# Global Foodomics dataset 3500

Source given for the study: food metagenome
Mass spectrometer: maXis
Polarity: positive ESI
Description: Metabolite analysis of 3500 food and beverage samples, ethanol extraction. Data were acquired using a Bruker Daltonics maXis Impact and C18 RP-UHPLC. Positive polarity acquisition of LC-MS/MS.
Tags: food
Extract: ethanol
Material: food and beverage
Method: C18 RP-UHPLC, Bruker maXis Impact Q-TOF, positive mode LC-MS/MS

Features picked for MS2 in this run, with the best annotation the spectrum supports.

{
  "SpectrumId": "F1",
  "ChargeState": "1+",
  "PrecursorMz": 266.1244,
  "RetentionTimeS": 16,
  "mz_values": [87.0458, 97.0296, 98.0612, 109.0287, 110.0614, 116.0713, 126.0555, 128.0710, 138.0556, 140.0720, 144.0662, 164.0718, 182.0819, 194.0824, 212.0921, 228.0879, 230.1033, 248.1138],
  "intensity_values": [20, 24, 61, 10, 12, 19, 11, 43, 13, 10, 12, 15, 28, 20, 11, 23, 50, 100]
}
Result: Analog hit: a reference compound | O=CC(NC(CCC(=O)O)C(=O)O)C(O)C(O)C(O)CO | [M+H]+ | delta -43.9898 | -CO2. That gives C10H19NO7 ([M+H]+). The formula is firmer than the structure.
Fragment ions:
  m/z 248.1138 C10H18NO6+
  m/z 230.1033 C10H16NO5+
  m/z 212.0921 C10H14NO4+
  m/z 194.0824 C10H12NO3+
  m/z 182.0819 C9H12NO3+
  m/z 164.0718 C9H10NO2+
  m/z 144.0662 C6H10NO3+
  m/z 140.0720 C7H10NO2+
  m/z 138.0556 C7H8NO2+
  m/z 128.0710 C6H10NO2+
  m/z 126.0555 C6H8NO2+
  m/z 109.0287 C6H5O2+
  m/z 98.0612 C5H8NO+
  m/z 97.0296 C5H5O2+

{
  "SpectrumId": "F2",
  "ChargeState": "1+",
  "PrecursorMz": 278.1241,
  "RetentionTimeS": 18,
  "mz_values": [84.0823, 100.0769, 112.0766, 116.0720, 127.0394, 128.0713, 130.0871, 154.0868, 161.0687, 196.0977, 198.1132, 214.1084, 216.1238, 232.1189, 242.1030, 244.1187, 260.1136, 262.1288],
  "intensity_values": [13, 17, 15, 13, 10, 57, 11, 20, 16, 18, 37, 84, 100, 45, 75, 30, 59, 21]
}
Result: Ion formula C11H20NO7+; adduct and structure open. Estimated probability 1.00.
Fragment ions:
  m/z 260.1136 C11H18NO6+
  m/z 242.1030 C11H16NO5+
  m/z 232.1189 C10H18NO5+
  m/z 216.1238 C10H18NO4+
  m/z 214.1084 C10H16NO4+
  m/z 198.1132 C10H16NO3+
  m/z 196.0977 C10H14NO3+
  m/z 154.0868 C8H12NO2+
  m/z 130.0871 C6H12NO2+
  m/z 128.0713 C6H10NO2+
  m/z 127.0394 C6H7O3+
  m/z 116.0720 C5H10NO2+
  m/z 112.0766 C6H10NO+
  m/z 100.0769 C5H10NO+
  m/z 84.0823 C5H10N+

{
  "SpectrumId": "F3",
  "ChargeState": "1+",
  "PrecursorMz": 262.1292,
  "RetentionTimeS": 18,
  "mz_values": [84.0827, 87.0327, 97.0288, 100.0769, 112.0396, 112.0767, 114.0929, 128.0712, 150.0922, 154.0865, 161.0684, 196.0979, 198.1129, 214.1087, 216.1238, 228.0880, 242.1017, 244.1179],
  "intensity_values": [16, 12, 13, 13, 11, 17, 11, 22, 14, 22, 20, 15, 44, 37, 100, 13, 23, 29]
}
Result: Ion formula C11H20NO6+; adduct and structure open. Estimated probability 0.98.
Fragment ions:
  m/z 244.1179 C11H18NO5+
  m/z 228.0880 C10H14NO5+
  m/z 216.1238 C10H18NO4+
  m/z 214.1087 C10H16NO4+
  m/z 198.1129 C10H16NO3+
  m/z 196.0979 C10H14NO3+
  m/z 154.0865 C8H12NO2+
  m/z 150.0922 C9H12NO+
  m/z 128.0712 C6H10NO2+
  m/z 114.0929 C6H12NO+
  m/z 112.0767 C6H10NO+
  m/z 112.0396 C5H6NO2+
  m/z 100.0769 C5H10NO+
  m/z 97.0288 C5H5O2+

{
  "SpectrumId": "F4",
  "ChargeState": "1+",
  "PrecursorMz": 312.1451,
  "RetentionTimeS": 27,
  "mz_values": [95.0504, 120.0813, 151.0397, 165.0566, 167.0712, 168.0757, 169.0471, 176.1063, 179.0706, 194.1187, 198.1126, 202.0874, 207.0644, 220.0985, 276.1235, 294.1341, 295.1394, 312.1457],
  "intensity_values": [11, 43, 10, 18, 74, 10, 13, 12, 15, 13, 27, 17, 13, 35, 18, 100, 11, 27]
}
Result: Ion C15H22NO6+, likely [M+H]+ of C15H21NO6; structure open. Estimated probability 0.87.
Fragment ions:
  m/z 312.1457 precursor
  m/z 294.1341 C15H20NO5+
  m/z 276.1235 C15H18NO4+
  m/z 220.0985 C12H14NO3+
  m/z 202.0874 C12H12NO2+
  m/z 198.1126 C10H16NO3+
  m/z 194.1187 C11H16NO2+
  m/z 179.0706 C10H11O3+
  m/z 167.0712 C9H11O3+
  m/z 165.0566 C9H9O3+
  m/z 151.0397 C8H7O3+
  m/z 120.0813 C8H10N+
  m/z 95.0504 C6H7O+

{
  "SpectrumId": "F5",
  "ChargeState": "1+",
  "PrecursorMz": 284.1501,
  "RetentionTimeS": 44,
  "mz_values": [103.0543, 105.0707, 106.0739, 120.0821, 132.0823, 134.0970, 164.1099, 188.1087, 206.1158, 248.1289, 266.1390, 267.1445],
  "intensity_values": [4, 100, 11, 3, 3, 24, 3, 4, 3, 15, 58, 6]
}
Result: Ion C14H22NO5+, likely [M+H]+ of C14H21NO5; structure open. Estimated probability 0.98.
Possible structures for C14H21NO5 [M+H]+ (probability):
  3,4,5,6-tetrahydroxy-2-(2-phenylethylamino)hexanal, O=CC(NCCc1ccccc1)C(O)C(O)C(O)CO (0.14)
  OCC1OC(O)(CNCCc2ccccc2)C(O)C1O (in silico) (0.05)
  OC1COC(O)(CNCCc2ccccc2)C(O)C1O (in silico) (0.05)
  OCC1(O)OC(CNCCc2ccccc2)C(O)C1O (0.03)
  something else (0.73)
Fragment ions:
  m/z 266.1390 C14H20NO4+
  m/z 248.1289 C14H18NO3+
  m/z 134.0970 C9H12N+
  m/z 105.0707 C8H9+
  m/z 103.0543 C8H7+

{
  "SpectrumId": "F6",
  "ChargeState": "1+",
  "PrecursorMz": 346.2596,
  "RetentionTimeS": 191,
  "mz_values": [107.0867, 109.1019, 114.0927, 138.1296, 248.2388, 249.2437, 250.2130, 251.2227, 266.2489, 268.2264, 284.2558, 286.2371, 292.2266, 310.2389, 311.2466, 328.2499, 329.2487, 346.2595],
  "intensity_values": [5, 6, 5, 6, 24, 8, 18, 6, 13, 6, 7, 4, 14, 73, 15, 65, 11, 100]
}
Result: Ion C18H36NO5+, likely [M+H]+ of C18H35NO5; structure open. Estimated probability 0.97.
Possible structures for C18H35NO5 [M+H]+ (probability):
  CC1NC(CCC(O)CCCCCCC(O)CC(=O)O)CCC1O (0.37)
  something else (0.63)
Fragment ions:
  m/z 346.2595 precursor
  m/z 328.2499 C18H34NO4+
  m/z 310.2389 C18H32NO3+
  m/z 266.2489 C17H32NO+
  m/z 248.2388 C17H30N+
  m/z 138.1296 C9H16N+
  m/z 114.0927 C6H12NO+
  m/z 109.1019 C8H13+
  m/z 107.0867 C8H11+

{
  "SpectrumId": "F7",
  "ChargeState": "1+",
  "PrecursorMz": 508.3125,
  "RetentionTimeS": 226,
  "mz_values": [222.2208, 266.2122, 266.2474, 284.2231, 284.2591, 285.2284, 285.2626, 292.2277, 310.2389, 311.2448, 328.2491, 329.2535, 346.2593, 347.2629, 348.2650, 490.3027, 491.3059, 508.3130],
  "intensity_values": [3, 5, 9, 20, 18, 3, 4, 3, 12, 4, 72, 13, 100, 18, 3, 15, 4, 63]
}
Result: Ion C24H46NO10+, likely [M+H]+ of C24H45NO10; structure open. Likely class: Fatty Acyls. Estimated probability 0.92.
Possible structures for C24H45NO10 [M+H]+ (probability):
  Broussonetine A, O=C(CCCO)CCCCCCCCCC1NC(CO)C(O)C1OC1OC(CO)C(O)C(O)C1O (0.20)
  Broussonetine B, O=C(CCCCO)CCCCCCCCC1NC(CO)C(O)C1OC1OC(CO)C(O)C(O)C1O (0.03)
  something else (0.77)
Fragment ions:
  m/z 508.3130 precursor
  m/z 490.3027 C24H44NO9+
  m/z 346.2593 C18H36NO5+
  m/z 328.2491 C18H34NO4+
  m/z 310.2389 C18H32NO3+
  m/z 284.2591 C17H34NO2+
  m/z 284.2231 C16H30NO3+
  m/z 266.2122 C16H28NO2+

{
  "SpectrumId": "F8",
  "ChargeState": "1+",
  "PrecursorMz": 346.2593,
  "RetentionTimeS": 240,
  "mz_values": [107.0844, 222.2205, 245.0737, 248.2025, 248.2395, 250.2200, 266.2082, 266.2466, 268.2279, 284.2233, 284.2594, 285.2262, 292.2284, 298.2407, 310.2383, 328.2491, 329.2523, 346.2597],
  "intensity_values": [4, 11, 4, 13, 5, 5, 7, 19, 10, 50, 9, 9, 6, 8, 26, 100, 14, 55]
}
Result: Ion C18H36NO5+, likely [M+H]+ of C18H35NO5; structure open. Estimated probability 0.93.
Possible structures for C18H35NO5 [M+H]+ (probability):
  Broussonetine C, O=C(CCCO)CCCCCCCCCC1NC(CO)C(O)C1O (0.08)
  CC1NC(CCC(O)CCCCCCC(O)CC(=O)O)CCC1O (0.04)
  something else (0.88)
Fragment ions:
  m/z 346.2597 precursor
  m/z 328.2491 C18H34NO4+
  m/z 310.2383 C18H32NO3+
  m/z 298.2407 C17H32NO3+
  m/z 292.2284 C18H30NO2+
  m/z 284.2594 C17H34NO2+
  m/z 284.2233 C16H30NO3+
  m/z 268.2279 C16H30NO2+
  m/z 250.2200 C16H28NO+
  m/z 248.2395 C17H30N+
  m/z 248.2025 C16H26NO+

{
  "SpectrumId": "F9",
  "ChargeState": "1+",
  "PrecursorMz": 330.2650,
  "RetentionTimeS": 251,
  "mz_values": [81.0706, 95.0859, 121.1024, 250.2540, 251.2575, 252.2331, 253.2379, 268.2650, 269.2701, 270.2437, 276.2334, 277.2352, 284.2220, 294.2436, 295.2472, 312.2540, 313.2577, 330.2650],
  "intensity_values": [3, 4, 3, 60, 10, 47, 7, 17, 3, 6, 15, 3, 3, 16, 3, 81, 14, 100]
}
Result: Ion formula C18H36NO4+; adduct and structure open. Estimated probability 1.00.
Fragment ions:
  m/z 330.2650 precursor
  m/z 312.2540 C18H34NO3+
  m/z 294.2436 C18H32NO2+
  m/z 276.2334 C18H30NO+
  m/z 270.2437 C16H32NO2+
  m/z 268.2650 C17H34NO+
  m/z 252.2331 C16H30NO+
  m/z 250.2540 C17H32N+
  m/z 95.0859 C7H11+

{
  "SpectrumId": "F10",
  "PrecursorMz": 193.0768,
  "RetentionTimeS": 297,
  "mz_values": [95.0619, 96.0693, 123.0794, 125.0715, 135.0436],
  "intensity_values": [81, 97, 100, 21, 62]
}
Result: Not annotated.

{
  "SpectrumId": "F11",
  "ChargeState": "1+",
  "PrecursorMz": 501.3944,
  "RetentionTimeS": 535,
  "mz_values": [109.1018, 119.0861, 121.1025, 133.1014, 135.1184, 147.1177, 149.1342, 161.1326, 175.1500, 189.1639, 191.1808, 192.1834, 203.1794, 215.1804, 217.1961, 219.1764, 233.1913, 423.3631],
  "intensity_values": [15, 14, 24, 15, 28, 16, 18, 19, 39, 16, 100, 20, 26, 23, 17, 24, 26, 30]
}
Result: Ion formula C32H53O4+; adduct and structure open. Estimated probability 1.00.
Fragment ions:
  m/z 423.3631 C30H47O+
  m/z 233.1913 C16H25O+
  m/z 219.1764 C15H23O+
  m/z 217.1961 C16H25+
  m/z 215.1804 C16H23+
  m/z 203.1794 C15H23+
  m/z 191.1808 C14H23+
  m/z 189.1639 C14H21+
  m/z 175.1500 C13H19+
  m/z 161.1326 C12H17+
  m/z 149.1342 C11H17+
  m/z 147.1177 C11H15+
  m/z 135.1184 C10H15+
  m/z 133.1014 C10H13+
  m/z 121.1025 C9H13+
  m/z 119.0861 C9H11+
  m/z 109.1018 C8H13+

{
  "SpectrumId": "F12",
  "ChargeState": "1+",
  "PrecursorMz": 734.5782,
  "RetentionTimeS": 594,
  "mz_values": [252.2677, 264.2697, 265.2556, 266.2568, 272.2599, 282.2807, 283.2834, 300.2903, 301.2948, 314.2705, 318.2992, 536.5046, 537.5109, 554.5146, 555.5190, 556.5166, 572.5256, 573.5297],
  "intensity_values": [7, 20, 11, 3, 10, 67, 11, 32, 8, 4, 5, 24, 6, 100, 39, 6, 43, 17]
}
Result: Ion C40H80NO10+, likely [M+H]+ of C40H79NO10; structure open. Estimated probability 0.99.
Fragment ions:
  m/z 572.5256 C34H70NO5+
  m/z 554.5146 C34H68NO4+
  m/z 536.5046 C34H66NO3+
  m/z 300.2903 C18H38NO2+
  m/z 282.2807 C18H36NO+
  m/z 272.2599 C16H34NO2+
  m/z 265.2556 C18H33O+
  m/z 264.2697 C18H34N+

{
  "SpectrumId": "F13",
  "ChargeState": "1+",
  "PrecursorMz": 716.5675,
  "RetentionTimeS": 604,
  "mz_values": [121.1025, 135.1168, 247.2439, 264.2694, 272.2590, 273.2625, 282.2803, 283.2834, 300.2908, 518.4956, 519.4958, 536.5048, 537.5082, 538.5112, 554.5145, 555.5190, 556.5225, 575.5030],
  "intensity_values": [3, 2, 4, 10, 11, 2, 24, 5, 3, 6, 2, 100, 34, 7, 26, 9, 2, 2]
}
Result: Ion formula C40H78NO9+; adduct and structure open. Estimated probability 0.99.
Fragment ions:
  m/z 554.5145 C34H68NO4+
  m/z 536.5048 C34H66NO3+
  m/z 518.4956 C34H64NO2+
  m/z 282.2803 C18H36NO+
  m/z 272.2590 C16H34NO2+
  m/z 264.2694 C18H34N+

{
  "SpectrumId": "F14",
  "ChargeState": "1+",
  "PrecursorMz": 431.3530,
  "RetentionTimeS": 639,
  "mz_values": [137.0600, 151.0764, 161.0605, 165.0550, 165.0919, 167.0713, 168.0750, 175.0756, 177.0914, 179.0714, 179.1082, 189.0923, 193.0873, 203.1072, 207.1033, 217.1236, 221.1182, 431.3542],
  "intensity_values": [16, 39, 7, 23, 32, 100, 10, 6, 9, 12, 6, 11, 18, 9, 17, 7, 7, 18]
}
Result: Best ion formula, uncertain: C28H47O3+. Estimated probability 0.72.
Fragment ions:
  m/z 431.3542 precursor
  m/z 221.1182 C13H17O3+
  m/z 217.1236 C14H17O2+
  m/z 207.1033 C12H15O3+
  m/z 203.1072 C13H15O2+
  m/z 193.0873 C11H13O3+
  m/z 189.0923 C12H13O2+
  m/z 179.1082 C11H15O2+
  m/z 179.0714 C10H11O3+
  m/z 177.0914 C11H13O2+
  m/z 175.0756 C11H11O2+
  m/z 167.0713 C9H11O3+
  m/z 165.0919 C10H13O2+
  m/z 165.0550 C9H9O3+
  m/z 161.0605 C10H9O2+
  m/z 151.0764 C9H11O2+
  m/z 137.0600 C8H9O2+
